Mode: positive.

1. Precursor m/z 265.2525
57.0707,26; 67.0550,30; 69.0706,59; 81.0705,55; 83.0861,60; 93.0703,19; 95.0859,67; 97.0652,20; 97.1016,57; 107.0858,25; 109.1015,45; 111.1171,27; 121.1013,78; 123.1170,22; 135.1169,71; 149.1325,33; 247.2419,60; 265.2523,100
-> Ion formula C18H33O+; adduct and structure open. Likely class: Fatty Acyls. tR 16.0 min.
Peak formulas, by exact mass: 265.2523 precursor; 247.2419 C18H31+ loss of H2O; 149.1325 C11H17+; 135.1169 C10H15+; 123.1170 C9H15+; 121.1013 C9H13+; 111.1171 C8H15+; 109.1015 C8H13+; 107.0858 C8H11+; 97.1016 C7H13+; 97.0652 C6H9O+; 95.0859 C7H11+; 93.0703 C7H9+; 83.0861 C6H11+; 81.0705 C6H9+; 69.0706 C5H9+; 67.0550 C5H7+; 57.0707 C4H9+

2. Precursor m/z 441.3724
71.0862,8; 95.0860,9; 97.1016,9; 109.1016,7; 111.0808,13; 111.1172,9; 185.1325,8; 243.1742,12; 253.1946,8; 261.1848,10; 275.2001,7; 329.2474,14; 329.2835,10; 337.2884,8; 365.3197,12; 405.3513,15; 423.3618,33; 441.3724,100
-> Ion formula C30H49O2+; adduct and structure open. tR 16.0 min.
Peak formulas, by exact mass: 441.3724 precursor; 423.3618 C30H47O+ loss of H2O; 405.3513 C30H45+ loss of 2 H2O; 329.2474 C22H33O2+; 261.1848 C17H25O2+; 243.1742 C17H23O+; 185.1325 C14H17+; 111.1172 C8H15+; 111.0808 C7H11O+; 109.1016 C8H13+; 97.1016 C7H13+; 95.0860 C7H11+; 71.0862 C5H11+

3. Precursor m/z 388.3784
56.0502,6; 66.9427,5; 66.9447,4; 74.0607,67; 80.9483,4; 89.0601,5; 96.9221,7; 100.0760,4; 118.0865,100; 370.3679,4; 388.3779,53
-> Best formula C23H49NO3 as [M+H]+; not identified further. tR 16.0 min.
Peak formulas, by exact mass: 388.3779 precursor; 118.0865 C5H12NO2+; 100.0760 C5H10NO+; 74.0607 C3H8NO+; 56.0502 C3H6N+

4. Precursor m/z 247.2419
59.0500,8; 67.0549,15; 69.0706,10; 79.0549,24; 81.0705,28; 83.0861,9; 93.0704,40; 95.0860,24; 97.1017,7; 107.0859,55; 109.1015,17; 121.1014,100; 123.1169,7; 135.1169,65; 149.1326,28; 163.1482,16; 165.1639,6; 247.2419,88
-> Ion formula C18H31+; adduct and structure open. May be an in-source fragment of scan 1. tR 16.1 min.
Peak formulas, by exact mass: 247.2419 precursor; 165.1639 C12H21+ loss of C6H10; 163.1482 C12H19+ loss of C6H12; 149.1326 C11H17+ loss of C7H14; 135.1169 C10H15+; 123.1169 C9H15+; 121.1014 C9H13+; 109.1015 C8H13+; 107.0859 C8H11+; 97.1017 C7H13+; 95.0860 C7H11+; 93.0704 C7H9+; 83.0861 C6H11+; 81.0705 C6H9+; 79.0549 C6H7+; 69.0706 C5H9+; 67.0549 C5H7+

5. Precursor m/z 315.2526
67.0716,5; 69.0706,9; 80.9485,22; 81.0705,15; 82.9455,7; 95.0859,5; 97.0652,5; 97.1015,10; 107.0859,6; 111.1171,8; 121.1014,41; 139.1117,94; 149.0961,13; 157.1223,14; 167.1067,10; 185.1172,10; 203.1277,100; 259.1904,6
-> Ion C18H35O4+, likely [M+H]+ of C18H34O4; structure open. tR 16.1 min.
Structure candidates for C18H34O4 [M+H]+, most likely first: Dibutyl sebacate, CCCCOC(=O)CCCCCCCCC(=O)OCCCC 0.27; bis(2-methylpropyl) decanedioate, CC(C)COC(=O)CCCCCCCCC(=O)OCC(C)C 0.06; 1-O-butyl 10-O-(2-methylpropyl) decanedioate, CCCCOC(=O)CCCCCCCCC(=O)OCC(C)C 0.03; other 0.64
Peak formulas, by exact mass: 259.1904 C14H27O4+ loss of C4H8; 203.1277 C10H19O4+; 185.1172 C10H17O3+; 167.1067 C10H15O2+; 157.1223 C9H17O2+; 149.0961 C10H13O+; 139.1117 C9H15O+; 121.1014 C9H13+; 111.1171 C8H15+; 107.0859 C8H11+; 97.1015 C7H13+; 97.0652 C6H9O+; 95.0859 C7H11+; 81.0705 C6H9+; 69.0706 C5H9+

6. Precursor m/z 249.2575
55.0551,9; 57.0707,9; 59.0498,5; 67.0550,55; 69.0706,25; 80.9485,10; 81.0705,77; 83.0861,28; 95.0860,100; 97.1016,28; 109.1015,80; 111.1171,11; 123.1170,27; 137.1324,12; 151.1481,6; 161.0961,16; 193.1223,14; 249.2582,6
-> Ion formula C18H33+; adduct and structure open. tR 16.1 min.
Peak formulas, by exact mass: 249.2582 precursor; 151.1481 C11H19+ loss of C7H14; 137.1324 C10H17+; 123.1170 C9H15+; 111.1171 C8H15+; 109.1015 C8H13+; 97.1016 C7H13+; 95.0860 C7H11+; 83.0861 C6H11+; 81.0705 C6H9+; 69.0706 C5H9+; 67.0550 C5H7+; 57.0707 C4H9+; 55.0551 C4H7+

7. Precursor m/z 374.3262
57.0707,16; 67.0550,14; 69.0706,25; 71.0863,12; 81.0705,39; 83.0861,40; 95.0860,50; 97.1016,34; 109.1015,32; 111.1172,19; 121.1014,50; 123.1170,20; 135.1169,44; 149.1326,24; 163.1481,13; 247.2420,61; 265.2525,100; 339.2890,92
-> [M+NH4]+ of MG 18:1, C21H40O4; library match, given at the level the spectrum supports. The chain is known only by its carbons and double bonds. tR 16.2 min.
Peak formulas, by exact mass: 265.2525 C18H33O+; 247.2420 C18H31+; 163.1481 C12H19+; 149.1326 C11H17+; 135.1169 C10H15+; 123.1170 C9H15+; 121.1014 C9H13+; 111.1172 C8H15+; 109.1015 C8H13+; 97.1016 C7H13+; 95.0860 C7H11+; 83.0861 C6H11+; 81.0705 C6H9+; 71.0863 C5H11+

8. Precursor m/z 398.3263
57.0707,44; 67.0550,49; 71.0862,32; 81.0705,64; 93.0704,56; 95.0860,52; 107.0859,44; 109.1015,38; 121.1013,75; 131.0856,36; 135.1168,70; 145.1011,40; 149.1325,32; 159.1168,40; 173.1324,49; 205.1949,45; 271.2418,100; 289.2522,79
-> Ion C23H44NO4+, likely [M+NH4]+ of C23H40O4; structure open. tR 16.3 min.
Peak formulas, by exact mass: 271.2418 C20H31+; 205.1949 C15H25+; 173.1324 C13H17+; 159.1168 C12H15+; 149.1325 C11H17+; 145.1011 C11H13+; 135.1168 C10H15+; 131.0856 C10H11+; 121.1013 C9H13+; 109.1015 C8H13+; 107.0859 C8H11+; 95.0860 C7H11+; 93.0704 C7H9+; 81.0705 C6H9+; 71.0862 C5H11+; 67.0550 C5H7+; 57.0707 C4H9+

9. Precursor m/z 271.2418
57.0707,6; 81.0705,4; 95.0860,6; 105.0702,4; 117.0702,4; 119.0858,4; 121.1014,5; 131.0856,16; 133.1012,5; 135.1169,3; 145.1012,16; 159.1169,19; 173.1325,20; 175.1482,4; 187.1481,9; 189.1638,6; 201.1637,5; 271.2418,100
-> Ion formula C20H31+; adduct and structure open. tR 16.3 min.
Peak formulas, by exact mass: 271.2418 precursor; 201.1637 C15H21+ loss of C5H10; 189.1638 C14H21+ loss of C6H10; 187.1481 C14H19+ loss of C6H12; 175.1482 C13H19+ loss of C7H12; 173.1325 C13H17+ loss of C7H14; 159.1169 C12H15+; 145.1012 C11H13+; 135.1169 C10H15+; 133.1012 C10H13+; 131.0856 C10H11+; 121.1014 C9H13+; 119.0858 C9H11+; 117.0702 C9H9+; 105.0702 C8H9+; 95.0860 C7H11+; 81.0705 C6H9+; 57.0707 C4H9+

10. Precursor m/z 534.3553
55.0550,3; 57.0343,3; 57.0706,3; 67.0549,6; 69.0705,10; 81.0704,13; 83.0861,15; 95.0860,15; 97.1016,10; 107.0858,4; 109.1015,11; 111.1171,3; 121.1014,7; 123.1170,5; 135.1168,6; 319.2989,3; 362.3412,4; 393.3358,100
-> Fragments are those of a lysophosphatidylethanolamine. Mass fits LPE 22:2, C27H52NO7P, as [M+H]+. Double-bond position and branching are not determined. tR 16.4 min.
Peak formulas, by exact mass: 135.1168 C10H15+; 123.1170 C9H15+; 121.1014 C9H13+; 109.1015 C8H13+; 97.1016 C7H13+; 95.0860 C7H11+; 83.0861 C6H11+; 81.0704 C6H9+; 69.0705 C5H9+; 67.0549 C5H7+

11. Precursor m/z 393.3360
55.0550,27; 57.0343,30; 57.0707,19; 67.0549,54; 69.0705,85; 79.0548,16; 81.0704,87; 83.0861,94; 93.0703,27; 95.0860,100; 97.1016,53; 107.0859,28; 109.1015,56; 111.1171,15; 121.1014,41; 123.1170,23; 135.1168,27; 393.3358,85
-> Ion formula C25H45O3+; adduct and structure open. May be an in-source fragment of scan 10. tR 16.4 min.
Peak formulas, by exact mass: 393.3358 precursor; 135.1168 C10H15+; 123.1170 C9H15+; 121.1014 C9H13+; 111.1171 C8H15+; 109.1015 C8H13+; 107.0859 C8H11+; 97.1016 C7H13+; 95.0860 C7H11+; 93.0703 C7H9+; 83.0861 C6H11+; 81.0704 C6H9+; 79.0548 C6H7+; 69.0705 C5H9+; 67.0549 C5H7+; 57.0707 C4H9+; 57.0343 C3H5O+; 55.0550 C4H7+

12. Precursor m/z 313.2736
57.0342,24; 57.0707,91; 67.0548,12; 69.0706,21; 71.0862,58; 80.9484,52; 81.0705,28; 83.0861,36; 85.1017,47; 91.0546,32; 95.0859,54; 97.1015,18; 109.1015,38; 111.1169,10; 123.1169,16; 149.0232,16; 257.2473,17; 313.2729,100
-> Ion formula C19H37O3+; adduct and structure open. tR 16.4 min.
Peak formulas, by exact mass: 313.2729 precursor; 123.1169 C9H15+; 111.1169 C8H15+; 109.1015 C8H13+; 97.1015 C7H13+; 95.0859 C7H11+; 91.0546 C7H7+; 85.1017 C6H13+; 83.0861 C6H11+; 81.0705 C6H9+; 71.0862 C5H11+; 69.0706 C5H9+; 67.0548 C5H7+; 57.0707 C4H9+; 57.0342 C3H5O+

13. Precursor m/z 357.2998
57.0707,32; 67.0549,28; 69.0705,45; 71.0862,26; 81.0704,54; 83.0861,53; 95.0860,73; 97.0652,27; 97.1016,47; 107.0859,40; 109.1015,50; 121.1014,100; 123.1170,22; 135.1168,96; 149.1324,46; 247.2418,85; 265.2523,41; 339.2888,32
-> Lipid MG 18:1 (C21H40O4, [M+H]+); chains and positions are not fixed. tR 16.5 min.
Peak formulas, by exact mass: 247.2418 C18H31+; 149.1324 C11H17+; 135.1168 C10H15+; 123.1170 C9H15+; 121.1014 C9H13+; 109.1015 C8H13+; 107.0859 C8H11+; 97.1016 C7H13+; 97.0652 C6H9O+; 95.0860 C7H11+; 83.0861 C6H11+; 81.0704 C6H9+; 71.0862 C5H11+; 69.0705 C5H9+; 67.0549 C5H7+; 57.0707 C4H9+

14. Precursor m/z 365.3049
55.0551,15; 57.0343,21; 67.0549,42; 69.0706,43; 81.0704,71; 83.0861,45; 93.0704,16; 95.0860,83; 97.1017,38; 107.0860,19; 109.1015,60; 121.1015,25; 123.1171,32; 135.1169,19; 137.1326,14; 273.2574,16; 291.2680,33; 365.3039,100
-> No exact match. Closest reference: MG 18:1 ([M+H-H2O]+ 339.2894), shifted by +26.0157 (+C2H2). (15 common, 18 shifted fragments) That gives C23H41O3+. Suggests C2H2 more (two carbons and a double bond). The formula is firmer than the structure. tR 16.6 min.
Peak formulas, by exact mass: 365.3039 precursor; 291.2680 C20H35O+ loss of C3H6O2; 137.1326 C10H17+; 135.1169 C10H15+; 123.1171 C9H15+; 121.1015 C9H13+; 109.1015 C8H13+; 107.0860 C8H11+; 97.1017 C7H13+; 95.0860 C7H11+; 93.0704 C7H9+; 83.0861 C6H11+; 81.0704 C6H9+; 69.0706 C5H9+; 67.0549 C5H7+; 57.0343 C3H5O+; 55.0551 C4H7+

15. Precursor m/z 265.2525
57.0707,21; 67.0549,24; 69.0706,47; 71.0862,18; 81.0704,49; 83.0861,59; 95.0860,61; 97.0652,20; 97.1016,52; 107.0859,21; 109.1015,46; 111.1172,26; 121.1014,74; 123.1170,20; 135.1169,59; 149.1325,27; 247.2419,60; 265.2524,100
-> Ion formula C18H33O+; adduct and structure open. Possibly an in-source product of scan 13. tR 16.6 min.
Peak formulas, by exact mass: 265.2524 precursor; 247.2419 C18H31+ loss of H2O; 149.1325 C11H17+; 135.1169 C10H15+; 123.1170 C9H15+; 121.1014 C9H13+; 111.1172 C8H15+; 109.1015 C8H13+; 107.0859 C8H11+; 97.1016 C7H13+; 97.0652 C6H9O+; 95.0860 C7H11+; 83.0861 C6H11+; 81.0704 C6H9+; 71.0862 C5H11+; 69.0706 C5H9+; 67.0549 C5H7+; 57.0707 C4H9+

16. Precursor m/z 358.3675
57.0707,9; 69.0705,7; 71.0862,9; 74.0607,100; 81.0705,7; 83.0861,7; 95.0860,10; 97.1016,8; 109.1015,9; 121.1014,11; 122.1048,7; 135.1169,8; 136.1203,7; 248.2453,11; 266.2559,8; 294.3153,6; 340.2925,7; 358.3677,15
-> Tentative composition C22H48NO2+. tR 16.6 min.
Peak formulas, by exact mass: 358.3677 precursor; 294.3153 C20H40N+ loss of C2H8O2; 135.1169 C10H15+; 121.1014 C9H13+; 109.1015 C8H13+; 97.1016 C7H13+; 95.0860 C7H11+; 83.0861 C6H11+; 81.0705 C6H9+; 74.0607 C3H8NO+; 71.0862 C5H11+; 69.0705 C5H9+; 57.0707 C4H9+

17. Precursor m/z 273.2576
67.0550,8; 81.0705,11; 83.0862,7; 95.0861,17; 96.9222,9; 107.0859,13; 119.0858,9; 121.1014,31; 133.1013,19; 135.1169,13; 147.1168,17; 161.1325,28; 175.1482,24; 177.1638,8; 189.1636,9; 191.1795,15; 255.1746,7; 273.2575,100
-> Ion formula C20H33+; adduct and structure open. Possibly an in-source product of scan 14. tR 16.6 min.
Peak formulas, by exact mass: 273.2575 precursor; 191.1795 C14H23+ loss of C6H10; 189.1636 C14H21+ loss of C6H12; 177.1638 C13H21+ loss of C7H12; 175.1482 C13H19+ loss of C7H14; 161.1325 C12H17+; 147.1168 C11H15+; 135.1169 C10H15+; 133.1013 C10H13+; 121.1014 C9H13+; 119.0858 C9H11+; 107.0859 C8H11+; 95.0861 C7H11+; 83.0862 C6H11+; 81.0705 C6H9+; 67.0550 C5H7+

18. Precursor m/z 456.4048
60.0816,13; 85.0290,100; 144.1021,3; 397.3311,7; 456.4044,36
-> Level 3: CAR 20:0 | C27H53NO4 | [M+H]+. tR 16.6 min.
Peak formulas, by exact mass: 456.4044 precursor; 397.3311 C24H45O4+ loss of C3H9N; 85.0290 C4H5O2+; 60.0816 C3H10N+

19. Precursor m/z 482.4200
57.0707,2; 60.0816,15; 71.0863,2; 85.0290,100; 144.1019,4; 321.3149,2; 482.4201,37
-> Lipid: CAR 22:1 (C29H55NO4, [M+H]+). tR 16.7 min.
Peak formulas, by exact mass: 482.4201 precursor; 85.0290 C4H5O2+; 60.0816 C3H10N+

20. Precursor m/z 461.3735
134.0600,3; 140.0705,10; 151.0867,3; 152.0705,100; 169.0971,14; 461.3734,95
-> Ion formula C28H49N2O3+; adduct and structure open. tR 16.8 min.
Peak formulas, by exact mass: 461.3734 precursor; 169.0971 C8H13N2O2+; 152.0705 C8H10NO2+; 140.0705 C7H10NO2+

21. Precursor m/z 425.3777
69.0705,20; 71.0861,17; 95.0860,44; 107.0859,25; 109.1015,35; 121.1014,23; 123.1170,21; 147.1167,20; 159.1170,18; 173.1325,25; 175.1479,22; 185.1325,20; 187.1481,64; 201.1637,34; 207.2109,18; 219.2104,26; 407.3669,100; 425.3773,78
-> Ion formula C30H49O+; adduct and structure open. tR 16.8 min.
Peak formulas, by exact mass: 425.3773 precursor; 407.3669 C30H47+ loss of H2O; 219.2104 C16H27+; 207.2109 C15H27+; 201.1637 C15H21+; 187.1481 C14H19+; 185.1325 C14H17+; 175.1479 C13H19+; 173.1325 C13H17+; 159.1170 C12H15+; 147.1167 C11H15+; 123.1170 C9H15+; 121.1014 C9H13+; 109.1015 C8H13+; 107.0859 C8H11+; 95.0860 C7H11+; 71.0861 C5H11+; 69.0705 C5H9+

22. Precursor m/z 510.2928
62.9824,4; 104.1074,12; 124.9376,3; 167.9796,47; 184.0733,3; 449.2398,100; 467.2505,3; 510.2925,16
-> Not annotated. tR 16.8 min.

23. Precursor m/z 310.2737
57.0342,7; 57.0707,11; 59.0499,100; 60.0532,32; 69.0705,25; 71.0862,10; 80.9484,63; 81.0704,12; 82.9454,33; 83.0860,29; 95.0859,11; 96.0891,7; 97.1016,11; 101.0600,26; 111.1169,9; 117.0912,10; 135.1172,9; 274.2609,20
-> Ion formula C19H36NO2+; adduct and structure open. tR 16.8 min.
Peak formulas, by exact mass: 135.1172 C10H15+; 117.0912 C6H13O2+; 111.1169 C8H15+; 101.0600 C5H9O2+; 97.1016 C7H13+; 95.0859 C7H11+; 83.0860 C6H11+; 81.0704 C6H9+; 71.0862 C5H11+; 69.0705 C5H9+; 59.0499 C3H7O+; 57.0707 C4H9+; 57.0342 C3H5O+

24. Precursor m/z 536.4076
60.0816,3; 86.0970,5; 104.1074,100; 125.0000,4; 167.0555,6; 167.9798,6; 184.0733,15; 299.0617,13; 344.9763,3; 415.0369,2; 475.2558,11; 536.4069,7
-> Lipid LPC O-20:1 (C28H58NO6P, [M+H]+); chains and positions are not fixed. tR 17.0 min.
Peak formulas, by exact mass: 536.4069 precursor; 184.0733 C5H15NO4P+; 104.1074 C5H14NO+; 86.0970 C5H12N+

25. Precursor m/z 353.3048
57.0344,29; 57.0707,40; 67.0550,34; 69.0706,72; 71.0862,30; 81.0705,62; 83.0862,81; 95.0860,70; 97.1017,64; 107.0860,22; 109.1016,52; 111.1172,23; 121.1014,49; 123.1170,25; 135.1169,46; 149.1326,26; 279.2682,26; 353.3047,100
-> Ion formula C22H41O3+; adduct and structure open. tR 17.0 min.
Peak formulas, by exact mass: 353.3047 precursor; 279.2682 C19H35O+ loss of C3H6O2; 149.1326 C11H17+; 135.1169 C10H15+; 123.1170 C9H15+; 121.1014 C9H13+; 111.1172 C8H15+; 109.1016 C8H13+; 107.0860 C8H11+; 97.1017 C7H13+; 95.0860 C7H11+; 83.0862 C6H11+; 81.0705 C6H9+; 71.0862 C5H11+; 69.0706 C5H9+; 67.0550 C5H7+; 57.0707 C4H9+; 57.0344 C3H5O+

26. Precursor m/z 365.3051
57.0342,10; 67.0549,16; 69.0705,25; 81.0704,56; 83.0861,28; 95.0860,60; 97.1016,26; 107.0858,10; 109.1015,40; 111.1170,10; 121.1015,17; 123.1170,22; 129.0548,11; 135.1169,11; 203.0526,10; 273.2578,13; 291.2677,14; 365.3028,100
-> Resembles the [M+H-H2O]+ spectrum of MG 18:1 (m/z 339.2894); the precursor differs by +C2H2. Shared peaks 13, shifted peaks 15. Ion formula C23H41O3+. Suggests C2H2 more (two carbons and a double bond). The scaffold is a hypothesis. tR 17.1 min.
Peak formulas, by exact mass: 365.3028 precursor; 273.2578 C20H33+ loss of C3H8O3; 135.1169 C10H15+; 123.1170 C9H15+; 121.1015 C9H13+; 111.1170 C8H15+; 109.1015 C8H13+; 107.0858 C8H11+; 97.1016 C7H13+; 95.0860 C7H11+; 83.0861 C6H11+; 81.0704 C6H9+; 69.0705 C5H9+; 67.0549 C5H7+; 57.0342 C3H5O+

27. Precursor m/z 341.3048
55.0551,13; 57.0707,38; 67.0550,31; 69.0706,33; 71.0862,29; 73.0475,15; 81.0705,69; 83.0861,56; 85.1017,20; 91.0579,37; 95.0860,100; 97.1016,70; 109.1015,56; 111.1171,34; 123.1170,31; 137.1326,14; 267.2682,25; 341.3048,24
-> Ion formula C21H41O3+; adduct and structure open. tR 17.2 min.
Structure candidates for C21H40O3 [M+H]+, most likely first: (2-heptadec-8-enyl-1,3-dioxolan-4-yl)methanol, CCCCCCCCC=CCCCCCCCC1OCC(CO)O1 0.14; other 0.86
Peak formulas, by exact mass: 341.3048 precursor; 267.2682 C18H35O+ loss of C3H6O2; 137.1326 C10H17+; 123.1170 C9H15+; 111.1171 C8H15+; 109.1015 C8H13+; 97.1016 C7H13+; 95.0860 C7H11+; 85.1017 C6H13+; 83.0861 C6H11+; 81.0705 C6H9+; 71.0862 C5H11+; 69.0706 C5H9+; 67.0550 C5H7+; 57.0707 C4H9+; 55.0551 C4H7+

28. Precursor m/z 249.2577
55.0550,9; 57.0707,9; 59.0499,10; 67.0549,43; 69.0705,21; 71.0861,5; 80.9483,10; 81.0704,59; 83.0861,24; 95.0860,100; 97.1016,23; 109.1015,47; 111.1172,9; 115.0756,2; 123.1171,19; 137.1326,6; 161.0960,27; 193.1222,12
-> Ion formula C18H33+; adduct and structure open. tR 17.2 min.
Peak formulas, by exact mass: 137.1326 C10H17+; 123.1171 C9H15+; 111.1172 C8H15+; 109.1015 C8H13+; 97.1016 C7H13+; 95.0860 C7H11+; 83.0861 C6H11+; 81.0704 C6H9+; 71.0861 C5H11+; 69.0705 C5H9+; 67.0549 C5H7+; 57.0707 C4H9+; 55.0550 C4H7+

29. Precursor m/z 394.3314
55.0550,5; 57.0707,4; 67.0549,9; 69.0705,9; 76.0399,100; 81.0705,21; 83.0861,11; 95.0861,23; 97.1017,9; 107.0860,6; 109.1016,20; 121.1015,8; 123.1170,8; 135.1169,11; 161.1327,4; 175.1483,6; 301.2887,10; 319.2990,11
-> C24H43NO3, [M+H]+: FA 22:2 amide of glycine or an isomer (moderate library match). tR 17.3 min.
Peak formulas, by exact mass: 301.2887 C22H37+ loss of C2H7NO3; 175.1483 C13H19+; 161.1327 C12H17+; 135.1169 C10H15+; 123.1170 C9H15+; 121.1015 C9H13+; 109.1016 C8H13+; 107.0860 C8H11+; 97.1017 C7H13+; 95.0861 C7H11+; 83.0861 C6H11+; 81.0705 C6H9+; 76.0399 C2H6NO2+

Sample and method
Organism listed for the study: Bathymodiolus antarcticus|1684310
Instrument: Q Exactive
Preparation in this study: Gill filament tissue extracts analysed by UPLC-MS/MS on a Q Exactive.
Study design: Spatial metabolomics of deep-sea mussel gill tissue hosting intracellular symbiotic bacteria. The UPLC-MS/MS assay profiles gill filament extracts from several Bathymodiolus and related mussel species, alongside blanks.
This injection: material: gill filament
Data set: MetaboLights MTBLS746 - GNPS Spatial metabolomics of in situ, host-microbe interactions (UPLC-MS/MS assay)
